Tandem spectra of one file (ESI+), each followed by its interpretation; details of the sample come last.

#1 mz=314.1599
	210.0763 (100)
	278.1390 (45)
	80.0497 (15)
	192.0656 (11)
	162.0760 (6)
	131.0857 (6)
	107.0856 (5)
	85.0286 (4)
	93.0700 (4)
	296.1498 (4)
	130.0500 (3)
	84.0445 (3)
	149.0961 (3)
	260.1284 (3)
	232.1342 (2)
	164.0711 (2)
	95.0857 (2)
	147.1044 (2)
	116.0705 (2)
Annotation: C15H24NO6+; most likely C15H23NO6 as [M+H]+. No structure assigned. tR 4.1 min.
Annotated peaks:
  m/z 80.0497 C5H6N+
  m/z 85.0286 C4H5O2+
  m/z 107.0856 C8H11+
  m/z 131.0857 C10H11+ (loss of C5H13NO6)
  m/z 162.0760 C6H12NO4+ (loss of C9H12O2)
  m/z 210.0763 C10H12NO4+ (loss of C5H12O2)
  m/z 278.1390 C15H20NO4+ (loss of 2 H2O)

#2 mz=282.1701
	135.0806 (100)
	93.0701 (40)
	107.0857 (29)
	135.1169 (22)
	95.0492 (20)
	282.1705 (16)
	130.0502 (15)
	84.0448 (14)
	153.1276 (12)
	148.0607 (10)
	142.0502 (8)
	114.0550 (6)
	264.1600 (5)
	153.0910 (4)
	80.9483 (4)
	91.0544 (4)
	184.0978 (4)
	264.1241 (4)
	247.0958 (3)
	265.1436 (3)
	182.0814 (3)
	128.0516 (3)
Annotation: Ion formula C15H24NO4+; adduct and structure open. tR 3.7 min.
Annotated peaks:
  m/z 84.0448 C4H6NO+ (loss of C11H18O3)
  m/z 91.0544 C7H7+ (loss of C8H17NO4)
  m/z 93.0701 C7H9+ (loss of C8H15NO4)
  m/z 95.0492 C6H7O+ (loss of C9H17NO3)
  m/z 107.0857 C8H11+ (loss of C7H13NO4)
  m/z 114.0550 C5H8NO2+ (loss of C10H16O2)
  m/z 135.0806 C9H11O+ (loss of C6H13NO3)
  m/z 135.1169 C10H15+ (loss of C5H9NO4)
  m/z 148.0607 C5H10NO4+ (loss of C10H14)
  m/z 153.0910 C9H13O2+ (loss of C6H11NO2)
  m/z 153.1276 C10H17O+ (loss of C5H7NO3)
  m/z 184.0978 C9H14NO3+ (loss of C6H10O)
  m/z 264.1600 C15H22NO3+ (loss of H2O)
  m/z 282.1705 C15H24NO4+ precursor

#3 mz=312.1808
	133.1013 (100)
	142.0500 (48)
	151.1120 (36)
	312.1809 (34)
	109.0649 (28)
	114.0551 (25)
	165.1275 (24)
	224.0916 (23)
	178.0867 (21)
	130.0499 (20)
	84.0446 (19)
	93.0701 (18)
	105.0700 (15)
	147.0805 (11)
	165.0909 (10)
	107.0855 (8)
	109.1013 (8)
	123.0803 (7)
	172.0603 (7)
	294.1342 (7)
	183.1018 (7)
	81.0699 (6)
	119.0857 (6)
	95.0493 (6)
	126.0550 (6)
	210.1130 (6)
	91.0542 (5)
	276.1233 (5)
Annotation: Ion formula C16H26NO5+; adduct and structure open. tR 3.6 min.
Annotated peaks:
  m/z 81.0699 C6H9+
  m/z 84.0446 C4H6NO+
  m/z 91.0542 C7H7+
  m/z 93.0701 C7H9+
  m/z 95.0493 C6H7O+
  m/z 105.0700 C8H9+
  m/z 107.0855 C8H11+
  m/z 109.0649 C7H9O+
  m/z 109.1013 C8H13+
  m/z 114.0551 C5H8NO2+ (loss of C11H18O3)
  m/z 119.0857 C9H11+ (loss of C7H15NO5)
  m/z 123.0803 C8H11O+ (loss of C8H15NO4)
  m/z 126.0550 C6H8NO2+ (loss of C10H18O3)
  m/z 133.1013 C10H13+ (loss of C6H13NO5)
  m/z 147.0805 C10H11O+ (loss of C6H15NO4)
  m/z 151.1120 C10H15O+ (loss of C6H11NO4)
  m/z 165.0909 C10H13O2+ (loss of C6H13NO3)
  m/z 165.1275 C11H17O+ (loss of C5H9NO4)
  m/z 172.0603 C7H10NO4+ (loss of C9H16O)
  m/z 178.0867 C10H12NO2+ (loss of C6H14O3)
  m/z 183.1018 C10H15O3+ (loss of C6H11NO2)
  m/z 210.1130 C11H16NO3+ (loss of C5H10O2)
  m/z 224.0916 C11H14NO4+ (loss of C5H12O)
  m/z 312.1809 C16H26NO5+ precursor

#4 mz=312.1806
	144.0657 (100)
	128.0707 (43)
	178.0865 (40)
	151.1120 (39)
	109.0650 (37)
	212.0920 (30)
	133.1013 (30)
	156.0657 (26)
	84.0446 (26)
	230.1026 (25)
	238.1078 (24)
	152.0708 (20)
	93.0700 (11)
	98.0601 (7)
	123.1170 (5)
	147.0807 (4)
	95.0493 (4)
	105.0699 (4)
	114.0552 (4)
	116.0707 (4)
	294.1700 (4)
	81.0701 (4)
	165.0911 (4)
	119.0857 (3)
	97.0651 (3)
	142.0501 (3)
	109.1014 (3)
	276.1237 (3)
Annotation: Ion formula C16H26NO5+; adduct and structure open. tR 4.0 min.
Annotated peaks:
  m/z 84.0446 C4H6NO+
  m/z 93.0700 C7H9+
  m/z 95.0493 C6H7O+
  m/z 98.0601 C5H8NO+
  m/z 105.0699 C8H9+
  m/z 109.0650 C7H9O+
  m/z 114.0552 C5H8NO2+ (loss of C11H18O3)
  m/z 123.1170 C9H15+ (loss of C7H11NO5)
  m/z 128.0707 C6H10NO2+ (loss of C10H16O3)
  m/z 133.1013 C10H13+ (loss of C6H13NO5)
  m/z 144.0657 C6H10NO3+ (loss of C10H16O2)
  m/z 147.0807 C10H11O+ (loss of C6H15NO4)
  m/z 151.1120 C10H15O+ (loss of C6H11NO4)
  m/z 152.0708 C8H10NO2+ (loss of C8H16O3)
  m/z 156.0657 C7H10NO3+ (loss of C9H16O2)
  m/z 178.0865 C10H12NO2+ (loss of C6H14O3)
  m/z 212.0920 C10H14NO4+ (loss of C6H12O)
  m/z 230.1026 C10H16NO5+ (loss of C6H10)
  m/z 238.1078 C12H16NO4+ (loss of C4H10O)

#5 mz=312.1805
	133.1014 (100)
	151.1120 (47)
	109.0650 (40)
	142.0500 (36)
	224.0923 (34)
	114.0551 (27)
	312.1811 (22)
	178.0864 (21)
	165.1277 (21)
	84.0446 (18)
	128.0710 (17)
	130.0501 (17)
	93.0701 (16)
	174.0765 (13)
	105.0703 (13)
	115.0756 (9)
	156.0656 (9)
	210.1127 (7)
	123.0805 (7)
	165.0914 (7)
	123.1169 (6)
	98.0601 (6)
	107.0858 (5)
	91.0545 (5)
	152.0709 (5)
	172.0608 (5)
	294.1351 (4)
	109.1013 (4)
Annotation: Ion formula C16H26NO5+; adduct and structure open. tR 3.7 min.
Annotated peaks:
  m/z 84.0446 C4H6NO+
  m/z 91.0545 C7H7+
  m/z 93.0701 C7H9+
  m/z 98.0601 C5H8NO+
  m/z 105.0703 C8H9+
  m/z 107.0858 C8H11+
  m/z 109.0650 C7H9O+
  m/z 109.1013 C8H13+
  m/z 114.0551 C5H8NO2+ (loss of C11H18O3)
  m/z 115.0756 C6H11O2+ (loss of C10H15NO3)
  m/z 123.0805 C8H11O+ (loss of C8H15NO4)
  m/z 123.1169 C9H15+ (loss of C7H11NO5)
  m/z 128.0710 C6H10NO2+ (loss of C10H16O3)
  m/z 133.1014 C10H13+ (loss of C6H13NO5)
  m/z 151.1120 C10H15O+ (loss of C6H11NO4)
  m/z 152.0709 C8H10NO2+ (loss of C8H16O3)
  m/z 156.0656 C7H10NO3+ (loss of C9H16O2)
  m/z 165.0914 C10H13O2+ (loss of C6H13NO3)
  m/z 165.1277 C11H17O+ (loss of C5H9NO4)
  m/z 172.0608 C7H10NO4+ (loss of C9H16O)
  m/z 174.0765 C7H12NO4+ (loss of C9H14O)
  m/z 178.0864 C10H12NO2+ (loss of C6H14O3)
  m/z 210.1127 C11H16NO3+ (loss of C5H10O2)
  m/z 224.0923 C11H14NO4+ (loss of C5H12O)
  m/z 312.1811 C16H26NO5+ precursor

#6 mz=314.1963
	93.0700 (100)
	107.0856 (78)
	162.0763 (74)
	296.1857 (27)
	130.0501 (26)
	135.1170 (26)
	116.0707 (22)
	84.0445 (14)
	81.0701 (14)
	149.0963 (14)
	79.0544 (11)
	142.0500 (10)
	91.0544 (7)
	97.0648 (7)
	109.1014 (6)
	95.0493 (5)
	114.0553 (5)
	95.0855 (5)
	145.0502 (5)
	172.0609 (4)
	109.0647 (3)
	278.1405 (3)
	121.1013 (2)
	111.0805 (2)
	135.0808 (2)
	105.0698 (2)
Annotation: C16H28NO5+; most likely C16H27NO5 as [M+H]+. No structure assigned. tR 3.9 min.
Annotated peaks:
  m/z 79.0544 C6H7+
  m/z 81.0701 C6H9+
  m/z 84.0445 C4H6NO+
  m/z 91.0544 C7H7+
  m/z 93.0700 C7H9+
  m/z 95.0493 C6H7O+
  m/z 95.0855 C7H11+
  m/z 97.0648 C6H9O+
  m/z 107.0856 C8H11+
  m/z 109.1014 C8H13+
  m/z 114.0553 C5H8NO2+
  m/z 116.0707 C5H10NO2+ (loss of C11H18O3)
  m/z 135.1170 C10H15+ (loss of C6H13NO5)
  m/z 145.0502 C6H9O4+ (loss of C10H19NO)
  m/z 149.0963 C10H13O+ (loss of C6H15NO4)
  m/z 162.0763 C6H12NO4+ (loss of C10H16O)
  m/z 172.0609 C7H10NO4+ (loss of C9H18O)
  m/z 296.1857 C16H26NO4+ (loss of H2O)

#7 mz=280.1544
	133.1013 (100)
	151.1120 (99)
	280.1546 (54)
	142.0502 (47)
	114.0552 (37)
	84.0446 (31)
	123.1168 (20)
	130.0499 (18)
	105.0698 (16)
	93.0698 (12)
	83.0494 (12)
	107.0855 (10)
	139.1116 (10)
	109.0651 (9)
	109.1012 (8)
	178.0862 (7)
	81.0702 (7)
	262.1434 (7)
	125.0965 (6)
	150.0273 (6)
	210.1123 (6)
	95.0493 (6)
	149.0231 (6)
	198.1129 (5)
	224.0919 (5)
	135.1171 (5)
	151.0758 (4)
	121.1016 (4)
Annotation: Ion formula C15H22NO4+; adduct and structure open. tR 4.0 min.
Annotated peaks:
  m/z 81.0702 C6H9+ (loss of C9H13NO4)
  m/z 83.0494 C5H7O+ (loss of C10H15NO3)
  m/z 84.0446 C4H6NO+ (loss of C11H16O3)
  m/z 93.0698 C7H9+ (loss of C8H13NO4)
  m/z 95.0493 C6H7O+ (loss of C9H15NO3)
  m/z 105.0698 C8H9+ (loss of C7H13NO4)
  m/z 107.0855 C8H11+ (loss of C7H11NO4)
  m/z 109.0651 C7H9O+ (loss of C8H13NO3)
  m/z 109.1012 C8H13+ (loss of C7H9NO4)
  m/z 114.0552 C5H8NO2+ (loss of C10H14O2)
  m/z 123.1168 C9H15+ (loss of C6H7NO4)
  m/z 125.0965 C8H13O+ (loss of C7H9NO3)
  m/z 133.1013 C10H13+ (loss of C5H9NO4)
  m/z 135.1171 C10H15+ (loss of C5H7NO4)
  m/z 139.1116 C9H15O+ (loss of C6H7NO3)
  m/z 149.0231 C8H5O3+ (loss of C7H17NO)
  m/z 151.0758 C9H11O2+ (loss of C6H11NO2)
  m/z 151.1120 C10H15O+ (loss of C5H7NO3)
  m/z 178.0862 C10H12NO2+ (loss of C5H10O2)
  m/z 198.1129 C10H16NO3+ (loss of C5H6O)
  m/z 210.1123 C11H16NO3+ (loss of C4H6O)
  m/z 224.0919 C11H14NO4+ (loss of C4H8)
  m/z 262.1434 C15H20NO3+ (loss of H2O)
  m/z 280.1546 C15H22NO4+ precursor

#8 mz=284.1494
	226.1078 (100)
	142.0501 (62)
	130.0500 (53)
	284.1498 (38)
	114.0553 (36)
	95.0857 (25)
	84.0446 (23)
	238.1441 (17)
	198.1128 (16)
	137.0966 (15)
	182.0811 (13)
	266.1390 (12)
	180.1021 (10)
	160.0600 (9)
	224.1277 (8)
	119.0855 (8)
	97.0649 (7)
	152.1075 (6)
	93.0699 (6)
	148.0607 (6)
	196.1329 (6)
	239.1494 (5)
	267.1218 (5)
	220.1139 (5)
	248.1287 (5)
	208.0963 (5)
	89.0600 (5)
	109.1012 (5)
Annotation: C14H22NO5+; most likely C14H21NO5 as [M+H]+. No structure assigned. tR 4.0 min.
Annotated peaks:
  m/z 84.0446 C4H6NO+
  m/z 89.0600 C4H9O2+ (loss of C10H13NO3)
  m/z 93.0699 C7H9+ (loss of C7H13NO5)
  m/z 95.0857 C7H11+ (loss of C7H11NO5)
  m/z 97.0649 C6H9O+ (loss of C8H13NO4)
  m/z 109.1012 C8H13+ (loss of C6H9NO5)
  m/z 114.0553 C5H8NO2+ (loss of C9H14O3)
  m/z 119.0855 C9H11+ (loss of C5H11NO5)
  m/z 137.0966 C9H13O+ (loss of C5H9NO4)
  m/z 148.0607 C5H10NO4+ (loss of C9H12O)
  m/z 152.1075 C9H14NO+ (loss of C5H8O4)
  m/z 160.0600 C6H10NO4+ (loss of C8H12O)
  m/z 180.1021 C10H14NO2+ (loss of C4H8O3)
  m/z 182.0811 C9H12NO3+ (loss of C5H10O2)
  m/z 196.1329 C11H18NO2+ (loss of C3H4O3)
  m/z 198.1128 C10H16NO3+ (loss of C4H6O2)
  m/z 208.0963 C11H14NO3+ (loss of C3H8O2)
  m/z 224.1277 C12H18NO3+ (loss of C2H4O2)
  m/z 226.1078 C11H16NO4+ (loss of C3H6O)
  m/z 238.1441 C13H20NO3+ (loss of CH2O2)
  m/z 248.1287 C14H18NO3+ (loss of 2 H2O)
  m/z 266.1390 C14H20NO4+ (loss of H2O)
  m/z 284.1498 C14H22NO5+ precursor

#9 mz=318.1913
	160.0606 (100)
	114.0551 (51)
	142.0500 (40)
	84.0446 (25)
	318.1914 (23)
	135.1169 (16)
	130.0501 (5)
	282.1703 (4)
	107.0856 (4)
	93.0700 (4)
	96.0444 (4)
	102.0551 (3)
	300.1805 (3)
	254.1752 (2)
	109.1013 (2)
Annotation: C15H28NO6+; most likely C15H27NO6 as [M+H]+. No structure assigned. tR 4.0 min.
Annotated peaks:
  m/z 84.0446 C4H6NO+
  m/z 114.0551 C5H8NO2+
  m/z 135.1169 C10H15+ (loss of C5H13NO6)
  m/z 160.0606 C6H10NO4+ (loss of C9H18O2)
  m/z 282.1703 C15H24NO4+ (loss of 2 H2O)
  m/z 318.1914 C15H28NO6+ precursor

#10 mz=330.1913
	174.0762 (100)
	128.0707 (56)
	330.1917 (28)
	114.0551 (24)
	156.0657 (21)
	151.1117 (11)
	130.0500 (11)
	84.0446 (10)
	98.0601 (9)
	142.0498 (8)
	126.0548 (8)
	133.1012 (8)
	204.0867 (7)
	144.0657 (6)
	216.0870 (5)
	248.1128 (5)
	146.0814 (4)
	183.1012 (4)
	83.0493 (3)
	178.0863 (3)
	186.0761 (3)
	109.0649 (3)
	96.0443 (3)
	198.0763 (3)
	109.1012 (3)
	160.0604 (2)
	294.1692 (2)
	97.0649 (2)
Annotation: Ion formula C16H28NO6+; adduct and structure open. tR 4.1 min.
Annotated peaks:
  m/z 84.0446 C4H6NO+
  m/z 98.0601 C5H8NO+
  m/z 114.0551 C5H8NO2+
  m/z 126.0548 C6H8NO2+
  m/z 128.0707 C6H10NO2+
  m/z 133.1012 C10H13+ (loss of C6H15NO6)
  m/z 144.0657 C6H10NO3+ (loss of C10H18O3)
  m/z 146.0814 C6H12NO3+ (loss of C10H16O3)
  m/z 151.1117 C10H15O+ (loss of C6H13NO5)
  m/z 156.0657 C7H10NO3+ (loss of C9H18O3)
  m/z 174.0762 C7H12NO4+ (loss of C9H16O2)
  m/z 183.1012 C10H15O3+ (loss of C6H13NO3)
  m/z 204.0867 C8H14NO5+ (loss of C8H14O)
  m/z 216.0870 C9H14NO5+ (loss of C7H14O)
  m/z 248.1128 C10H18NO6+ (loss of C6H10)
  m/z 330.1917 C16H28NO6+ precursor

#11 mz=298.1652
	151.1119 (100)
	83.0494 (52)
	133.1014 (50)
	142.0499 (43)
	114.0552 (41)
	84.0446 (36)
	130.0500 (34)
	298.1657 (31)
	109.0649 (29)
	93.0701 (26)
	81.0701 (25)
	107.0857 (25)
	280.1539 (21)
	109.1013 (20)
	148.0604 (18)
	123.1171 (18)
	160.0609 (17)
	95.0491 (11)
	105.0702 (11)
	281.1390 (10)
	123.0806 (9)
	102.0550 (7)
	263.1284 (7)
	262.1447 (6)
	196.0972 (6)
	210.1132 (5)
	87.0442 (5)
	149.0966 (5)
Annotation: Ion formula C15H24NO5+; adduct and structure open. tR 3.7 min.
Annotated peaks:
  m/z 81.0701 C6H9+
  m/z 83.0494 C5H7O+
  m/z 84.0446 C4H6NO+
  m/z 87.0442 C4H7O2+
  m/z 93.0701 C7H9+
  m/z 95.0491 C6H7O+
  m/z 102.0550 C4H8NO2+ (loss of C11H16O3)
  m/z 105.0702 C8H9+ (loss of C7H15NO5)
  m/z 107.0857 C8H11+ (loss of C7H13NO5)
  m/z 109.0649 C7H9O+ (loss of C8H15NO4)
  m/z 109.1013 C8H13+ (loss of C7H11NO5)
  m/z 114.0552 C5H8NO2+ (loss of C10H16O3)
  m/z 123.0806 C8H11O+ (loss of C7H13NO4)
  m/z 123.1171 C9H15+ (loss of C6H9NO5)
  m/z 133.1014 C10H13+ (loss of C5H11NO5)
  m/z 148.0604 C5H10NO4+ (loss of C10H14O)
  m/z 149.0966 C10H13O+ (loss of C5H11NO4)
  m/z 151.1119 C10H15O+ (loss of C5H9NO4)
  m/z 160.0609 C6H10NO4+ (loss of C9H14O)
  m/z 196.0972 C10H14NO3+ (loss of C5H10O2)
  m/z 210.1132 C11H16NO3+ (loss of C4H8O2)
  m/z 262.1447 C15H20NO3+ (loss of 2 H2O)
  m/z 263.1284 C15H19O4+ (loss of H2O + NH3)
  m/z 280.1539 C15H22NO4+ (loss of H2O)
  m/z 281.1390 C15H21O5+ (loss of NH3)
  m/z 298.1657 C15H24NO5+ precursor

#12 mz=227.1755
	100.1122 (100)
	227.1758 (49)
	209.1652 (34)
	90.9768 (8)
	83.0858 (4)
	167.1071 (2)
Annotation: Ion formula C12H23N2O2+; adduct and structure open. tR 3.8 min.
Annotated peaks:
  m/z 83.0858 C6H11+ (loss of C6H12N2O2)
  m/z 100.1122 C6H14N+ (loss of C6H9NO2)
  m/z 209.1652 C12H21N2O+ (loss of H2O)
  m/z 227.1758 C12H23N2O2+ precursor

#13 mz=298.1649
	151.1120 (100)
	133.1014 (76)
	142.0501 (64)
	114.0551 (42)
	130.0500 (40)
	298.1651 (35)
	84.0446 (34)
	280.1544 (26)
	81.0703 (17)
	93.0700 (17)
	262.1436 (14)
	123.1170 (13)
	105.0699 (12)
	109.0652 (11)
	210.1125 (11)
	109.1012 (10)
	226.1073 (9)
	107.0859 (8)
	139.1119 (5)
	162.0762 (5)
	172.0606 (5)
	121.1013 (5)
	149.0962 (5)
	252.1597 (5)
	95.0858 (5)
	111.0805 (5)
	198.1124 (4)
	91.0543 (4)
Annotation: Ion formula C15H24NO5+; adduct and structure open. tR 4.0 min.
Annotated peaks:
  m/z 81.0703 C6H9+
  m/z 84.0446 C4H6NO+
  m/z 91.0543 C7H7+
  m/z 93.0700 C7H9+
  m/z 95.0858 C7H11+
  m/z 105.0699 C8H9+ (loss of C7H15NO5)
  m/z 107.0859 C8H11+ (loss of C7H13NO5)
  m/z 109.0652 C7H9O+ (loss of C8H15NO4)
  m/z 109.1012 C8H13+ (loss of C7H11NO5)
  m/z 111.0805 C7H11O+ (loss of C8H13NO4)
  m/z 114.0551 C5H8NO2+ (loss of C10H16O3)
  m/z 121.1013 C9H13+ (loss of C6H11NO5)
  m/z 123.1170 C9H15+ (loss of C6H9NO5)
  m/z 133.1014 C10H13+ (loss of C5H11NO5)
  m/z 139.1119 C9H15O+ (loss of C6H9NO4)
  m/z 149.0962 C10H13O+ (loss of C5H11NO4)
  m/z 151.1120 C10H15O+ (loss of C5H9NO4)
  m/z 162.0762 C6H12NO4+ (loss of C9H12O)
  m/z 172.0606 C7H10NO4+ (loss of C8H14O)
  m/z 198.1124 C10H16NO3+ (loss of C5H8O2)
  m/z 210.1125 C11H16NO3+ (loss of C4H8O2)
  m/z 226.1073 C11H16NO4+ (loss of C4H8O)
  m/z 252.1597 C14H22NO3+ (loss of CH2O2)
  m/z 262.1436 C15H20NO3+ (loss of 2 H2O)
  m/z 280.1544 C15H22NO4+ (loss of H2O)
  m/z 298.1651 C15H24NO5+ precursor

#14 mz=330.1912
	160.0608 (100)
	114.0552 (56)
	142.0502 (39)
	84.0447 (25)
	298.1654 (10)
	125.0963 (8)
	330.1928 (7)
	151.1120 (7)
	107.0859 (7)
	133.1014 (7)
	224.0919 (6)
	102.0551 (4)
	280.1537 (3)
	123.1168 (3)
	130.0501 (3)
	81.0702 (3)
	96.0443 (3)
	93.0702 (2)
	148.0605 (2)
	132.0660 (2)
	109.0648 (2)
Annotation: C16H28NO6+; most likely C16H27NO6 as [M+H]+. No structure assigned. tR 3.7 min.
Annotated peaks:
  m/z 84.0447 C4H6NO+
  m/z 107.0859 C8H11+
  m/z 114.0552 C5H8NO2+
  m/z 125.0963 C8H13O+
  m/z 133.1014 C10H13+ (loss of C6H15NO6)
  m/z 151.1120 C10H15O+ (loss of C6H13NO5)
  m/z 160.0608 C6H10NO4+ (loss of C10H18O2)
  m/z 298.1654 C15H24NO5+ (loss of CH4O)
  m/z 330.1928 C16H28NO6+ precursor

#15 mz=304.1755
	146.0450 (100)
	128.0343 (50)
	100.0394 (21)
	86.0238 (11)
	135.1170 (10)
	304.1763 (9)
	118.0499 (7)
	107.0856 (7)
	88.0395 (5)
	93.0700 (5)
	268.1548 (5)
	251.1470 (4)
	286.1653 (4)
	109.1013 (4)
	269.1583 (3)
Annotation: C14H26NO6+; most likely C14H25NO6 as [M+H]+. No structure assigned. tR 4.0 min.
Possible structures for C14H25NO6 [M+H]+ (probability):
  CC(C)=CCCC(C)(O)C(O)CNC(CC(=O)O)C(=O)O (in silico) (0.12)
  something else (0.88)
Annotated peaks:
  m/z 86.0238 C3H4NO2+
  m/z 88.0395 C3H6NO2+
  m/z 93.0700 C7H9+
  m/z 100.0394 C4H6NO2+
  m/z 107.0856 C8H11+ (loss of C6H15NO6)
  m/z 118.0499 C4H8NO3+ (loss of C10H18O3)
  m/z 128.0343 C5H6NO3+ (loss of C9H20O3)
  m/z 135.1170 C10H15+ (loss of C4H11NO6)
  m/z 146.0450 C5H8NO4+ (loss of C9H18O2)
  m/z 268.1548 C14H22NO4+ (loss of 2 H2O)
  m/z 304.1763 C14H26NO6+ precursor

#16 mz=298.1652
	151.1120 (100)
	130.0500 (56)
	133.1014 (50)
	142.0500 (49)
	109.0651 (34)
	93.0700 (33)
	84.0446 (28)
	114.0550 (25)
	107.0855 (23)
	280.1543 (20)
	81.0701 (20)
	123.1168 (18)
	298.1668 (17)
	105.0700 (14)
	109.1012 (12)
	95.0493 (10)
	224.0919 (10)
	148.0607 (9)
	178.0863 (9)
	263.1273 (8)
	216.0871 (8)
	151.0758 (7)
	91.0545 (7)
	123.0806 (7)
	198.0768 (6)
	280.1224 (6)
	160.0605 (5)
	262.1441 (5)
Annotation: Ion formula C15H24NO5+; adduct and structure open. tR 3.8 min.
Annotated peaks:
  m/z 81.0701 C6H9+
  m/z 84.0446 C4H6NO+
  m/z 91.0545 C7H7+
  m/z 93.0700 C7H9+
  m/z 95.0493 C6H7O+
  m/z 105.0700 C8H9+ (loss of C7H15NO5)
  m/z 107.0855 C8H11+ (loss of C7H13NO5)
  m/z 109.0651 C7H9O+ (loss of C8H15NO4)
  m/z 109.1012 C8H13+ (loss of C7H11NO5)
  m/z 114.0550 C5H8NO2+ (loss of C10H16O3)
  m/z 123.0806 C8H11O+ (loss of C7H13NO4)
  m/z 123.1168 C9H15+ (loss of C6H9NO5)
  m/z 133.1014 C10H13+ (loss of C5H11NO5)
  m/z 148.0607 C5H10NO4+ (loss of C10H14O)
  m/z 151.0758 C9H11O2+ (loss of C6H13NO3)
  m/z 151.1120 C10H15O+ (loss of C5H9NO4)
  m/z 160.0605 C6H10NO4+ (loss of C9H14O)
  m/z 178.0863 C10H12NO2+ (loss of C5H12O3)
  m/z 198.0768 C9H12NO4+ (loss of C6H12O)
  m/z 216.0871 C9H14NO5+ (loss of C6H10)
  m/z 224.0919 C11H14NO4+ (loss of C4H10O)
  m/z 262.1441 C15H20NO3+ (loss of 2 H2O)
  m/z 263.1273 C15H19O4+ (loss of H2O + NH3)
  m/z 280.1543 C15H22NO4+ (loss of H2O)
  m/z 298.1668 C15H24NO5+ precursor

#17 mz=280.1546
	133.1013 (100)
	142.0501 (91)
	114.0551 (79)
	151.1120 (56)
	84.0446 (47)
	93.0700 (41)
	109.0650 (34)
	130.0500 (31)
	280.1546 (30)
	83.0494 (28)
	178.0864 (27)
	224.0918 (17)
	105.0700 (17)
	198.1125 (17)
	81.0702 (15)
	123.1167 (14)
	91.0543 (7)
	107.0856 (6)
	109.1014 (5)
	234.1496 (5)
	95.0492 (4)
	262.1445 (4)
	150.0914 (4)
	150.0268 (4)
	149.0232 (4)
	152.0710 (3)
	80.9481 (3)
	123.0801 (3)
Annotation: Ion formula C15H22NO4+; adduct and structure open. Co-elutes with scan 16, which gives this ion as a fragment: possibly formed in the source. tR 3.8 min.
Annotated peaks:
  m/z 81.0702 C6H9+ (loss of C9H13NO4)
  m/z 83.0494 C5H7O+ (loss of C10H15NO3)
  m/z 84.0446 C4H6NO+ (loss of C11H16O3)
  m/z 91.0543 C7H7+ (loss of C8H15NO4)
  m/z 93.0700 C7H9+ (loss of C8H13NO4)
  m/z 95.0492 C6H7O+ (loss of C9H15NO3)
  m/z 105.0700 C8H9+ (loss of C7H13NO4)
  m/z 107.0856 C8H11+ (loss of C7H11NO4)
  m/z 109.0650 C7H9O+ (loss of C8H13NO3)
  m/z 109.1014 C8H13+ (loss of C7H9NO4)
  m/z 114.0551 C5H8NO2+ (loss of C10H14O2)
  m/z 123.1167 C9H15+ (loss of C6H7NO4)
  m/z 133.1013 C10H13+ (loss of C5H9NO4)
  m/z 151.1120 C10H15O+ (loss of C5H7NO3)
  m/z 178.0864 C10H12NO2+ (loss of C5H10O2)
  m/z 198.1125 C10H16NO3+ (loss of C5H6O)
  m/z 224.0918 C11H14NO4+ (loss of C4H8)
  m/z 234.1496 C14H20NO2+ (loss of CH2O2)
  m/z 262.1445 C15H20NO3+ (loss of H2O)
  m/z 280.1546 C15H22NO4+ precursor

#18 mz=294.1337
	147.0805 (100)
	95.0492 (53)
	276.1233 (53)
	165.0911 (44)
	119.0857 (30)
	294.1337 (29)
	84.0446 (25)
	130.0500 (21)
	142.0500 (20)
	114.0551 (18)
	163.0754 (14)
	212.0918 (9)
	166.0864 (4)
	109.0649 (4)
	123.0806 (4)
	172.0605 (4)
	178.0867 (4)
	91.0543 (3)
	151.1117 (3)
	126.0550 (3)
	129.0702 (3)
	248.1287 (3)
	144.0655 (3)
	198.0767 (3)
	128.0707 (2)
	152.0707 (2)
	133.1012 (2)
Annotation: Ion formula C15H20NO5+; adduct and structure open. tR 4.1 min.
Annotated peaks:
  m/z 84.0446 C4H6NO+
  m/z 95.0492 C6H7O+ (loss of C9H13NO4)
  m/z 109.0649 C7H9O+ (loss of C8H11NO4)
  m/z 114.0551 C5H8NO2+ (loss of C10H12O3)
  m/z 119.0857 C9H11+ (loss of C6H9NO5)
  m/z 123.0806 C8H11O+ (loss of C7H9NO4)
  m/z 147.0805 C10H11O+ (loss of C5H9NO4)
  m/z 163.0754 C10H11O2+ (loss of C5H9NO3)
  m/z 165.0911 C10H13O2+ (loss of C5H7NO3)
  m/z 166.0864 C9H12NO2+ (loss of C6H8O3)
  m/z 172.0605 C7H10NO4+ (loss of C8H10O)
  m/z 212.0918 C10H14NO4+ (loss of C5H6O)
  m/z 276.1233 C15H18NO4+ (loss of H2O)
  m/z 294.1337 C15H20NO5+ precursor

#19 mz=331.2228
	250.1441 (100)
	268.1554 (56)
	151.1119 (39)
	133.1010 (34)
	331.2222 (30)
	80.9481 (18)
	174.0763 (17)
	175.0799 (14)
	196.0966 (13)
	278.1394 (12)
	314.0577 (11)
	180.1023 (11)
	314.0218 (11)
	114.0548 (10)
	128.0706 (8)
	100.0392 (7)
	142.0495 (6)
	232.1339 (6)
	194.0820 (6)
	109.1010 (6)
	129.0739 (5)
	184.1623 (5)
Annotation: Ion formula C16H31N2O5+; adduct and structure open. This ion alone may not settle the call. tR 4.0 min.
Annotated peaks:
  m/z 100.0392 C4H6NO2+
  m/z 109.1010 C8H13+
  m/z 114.0548 C5H8NO2+
  m/z 128.0706 C6H10NO2+
  m/z 133.1010 C10H13+ (loss of C6H18N2O5)
  m/z 151.1119 C10H15O+ (loss of C6H16N2O4)
  m/z 174.0763 C7H12NO4+ (loss of C9H19NO)
  m/z 180.1023 C10H14NO2+ (loss of C6H17NO3)
  m/z 232.1339 C14H18NO2+ (loss of C2H13NO3)
  m/z 250.1441 C14H20NO3+ (loss of C2H11NO2)
  m/z 268.1554 C14H22NO4+ (loss of C2H9NO)
  m/z 331.2222 C16H31N2O5+ precursor

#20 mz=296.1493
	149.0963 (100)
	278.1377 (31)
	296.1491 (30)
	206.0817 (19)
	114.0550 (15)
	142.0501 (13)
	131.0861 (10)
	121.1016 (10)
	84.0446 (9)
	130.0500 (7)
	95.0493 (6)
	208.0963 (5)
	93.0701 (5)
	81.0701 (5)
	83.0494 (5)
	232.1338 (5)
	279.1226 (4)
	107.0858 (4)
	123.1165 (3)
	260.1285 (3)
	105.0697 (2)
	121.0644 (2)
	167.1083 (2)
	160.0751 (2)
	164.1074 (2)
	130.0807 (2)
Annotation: Ion formula C15H22NO5+; adduct and structure open. tR 3.7 min.
Annotated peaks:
  m/z 81.0701 C6H9+
  m/z 83.0494 C5H7O+
  m/z 84.0446 C4H6NO+
  m/z 93.0701 C7H9+
  m/z 95.0493 C6H7O+
  m/z 114.0550 C5H8NO2+ (loss of C10H14O3)
  m/z 121.1016 C9H13+ (loss of C6H9NO5)
  m/z 131.0861 C10H11+ (loss of C5H11NO5)
  m/z 149.0963 C10H13O+ (loss of C5H9NO4)
  m/z 206.0817 C11H12NO3+ (loss of C4H10O2)
  m/z 208.0963 C11H14NO3+ (loss of C4H8O2)
  m/z 232.1338 C14H18NO2+ (loss of CH2O2 + H2O)
  m/z 279.1226 C15H19O5+ (loss of NH3)
  m/z 296.1491 C15H22NO5+ precursor

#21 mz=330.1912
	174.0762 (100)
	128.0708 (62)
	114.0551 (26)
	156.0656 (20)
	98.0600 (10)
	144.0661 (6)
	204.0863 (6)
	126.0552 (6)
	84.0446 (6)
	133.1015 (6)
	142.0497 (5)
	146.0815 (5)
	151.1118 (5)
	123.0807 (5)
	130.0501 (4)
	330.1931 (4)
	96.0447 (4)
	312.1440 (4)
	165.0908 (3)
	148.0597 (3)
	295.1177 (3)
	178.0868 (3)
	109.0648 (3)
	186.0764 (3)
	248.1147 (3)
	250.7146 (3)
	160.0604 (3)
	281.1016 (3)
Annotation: Ion formula C16H28NO6+; adduct and structure open. tR 4.0 min.
Annotated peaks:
  m/z 84.0446 C4H6NO+
  m/z 98.0600 C5H8NO+
  m/z 114.0551 C5H8NO2+
  m/z 123.0807 C8H11O+
  m/z 126.0552 C6H8NO2+
  m/z 128.0708 C6H10NO2+
  m/z 133.1015 C10H13+ (loss of C6H15NO6)
  m/z 144.0661 C6H10NO3+ (loss of C10H18O3)
  m/z 146.0815 C6H12NO3+ (loss of C10H16O3)
  m/z 151.1118 C10H15O+ (loss of C6H13NO5)
  m/z 156.0656 C7H10NO3+ (loss of C9H18O3)
  m/z 174.0762 C7H12NO4+ (loss of C9H16O2)
  m/z 204.0863 C8H14NO5+ (loss of C8H14O)
  m/z 330.1931 C16H28NO6+ precursor

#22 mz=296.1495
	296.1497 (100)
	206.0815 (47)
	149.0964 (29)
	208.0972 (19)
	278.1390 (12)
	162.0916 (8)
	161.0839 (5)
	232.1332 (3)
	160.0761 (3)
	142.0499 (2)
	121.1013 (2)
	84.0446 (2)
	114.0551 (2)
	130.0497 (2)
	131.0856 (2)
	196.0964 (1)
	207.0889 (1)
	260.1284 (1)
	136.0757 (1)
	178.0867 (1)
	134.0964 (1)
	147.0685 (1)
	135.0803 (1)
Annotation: Ion formula C15H22NO5+; adduct and structure open. tR 3.6 min.
Annotated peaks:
  m/z 84.0446 C4H6NO+
  m/z 121.1013 C9H13+ (loss of C6H9NO5)
  m/z 149.0964 C10H13O+ (loss of C5H9NO4)
  m/z 160.0761 C10H10NO+ (loss of C5H12O4)
  m/z 162.0916 C10H12NO+ (loss of C5H10O4)
  m/z 206.0815 C11H12NO3+ (loss of C4H10O2)
  m/z 208.0972 C11H14NO3+ (loss of C4H8O2)
  m/z 232.1332 C14H18NO2+ (loss of CH2O2 + H2O)
  m/z 278.1390 C15H20NO4+ (loss of H2O)
  m/z 296.1497 C15H22NO5+ precursor

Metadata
Mass spectrometer: Q Exactive
Study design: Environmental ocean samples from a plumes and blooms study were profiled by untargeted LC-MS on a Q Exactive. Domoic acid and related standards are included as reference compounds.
Method: Q Exactive LC-MS
Material: L-NGG
Run type: standard
Title: 220420 PlumesBlooms EnvMetabOrbi
Repository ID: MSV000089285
